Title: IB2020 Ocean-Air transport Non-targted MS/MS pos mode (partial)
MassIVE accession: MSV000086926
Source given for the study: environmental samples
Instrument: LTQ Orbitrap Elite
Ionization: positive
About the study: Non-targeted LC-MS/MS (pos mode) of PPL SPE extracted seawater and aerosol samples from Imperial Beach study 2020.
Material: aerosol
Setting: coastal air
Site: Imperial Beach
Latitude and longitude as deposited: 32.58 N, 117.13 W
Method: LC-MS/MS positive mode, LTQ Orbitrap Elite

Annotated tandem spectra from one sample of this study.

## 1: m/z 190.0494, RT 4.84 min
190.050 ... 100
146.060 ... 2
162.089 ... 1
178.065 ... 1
Likely formula C10H7NO3 ([M+H]+, ion C10H8NO3+). Confidence 0.91.
Peaks:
  146.060 C9H8NO+ (loss of CO2)
  190.050 C10H8NO3+ precursor

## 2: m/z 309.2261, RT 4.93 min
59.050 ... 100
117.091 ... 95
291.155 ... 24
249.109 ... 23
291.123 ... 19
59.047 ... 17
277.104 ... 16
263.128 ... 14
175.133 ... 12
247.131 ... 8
Likely formula C15H32O6 ([M+H]+, ion C15H33O6+). Class: Organooxygen compounds. Confidence 0.93.
Peaks:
  59.050 C3H7O+
  117.091 C6H13O2+
  175.133 C9H19O3+
Possible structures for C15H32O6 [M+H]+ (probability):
  PPG (5), CC(O)COC(C)COC(C)COC(C)COC(C)CO (0.30)
  CC(O)COCC(C)OC(C)COCC(C)OC(C)CO (0.06)
  CC(O)COC(C)COCC(C)OCC(C)OCC(C)O (0.05)
  none of these (0.59)

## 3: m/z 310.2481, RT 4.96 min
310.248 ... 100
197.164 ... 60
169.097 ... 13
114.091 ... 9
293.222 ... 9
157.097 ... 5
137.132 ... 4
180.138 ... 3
Composition C17H32N3O2+; not identified further. Confidence 0.99.
Peaks:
  114.091 C6H12NO+
  137.132 C10H17+
  157.097 C7H13N2O2+
  169.097 C8H13N2O2+
  180.138 C11H18NO+
  197.164 C11H21N2O+
  293.222 C17H29N2O2+ (loss of NH3)
  310.248 C17H32N3O2+ precursor
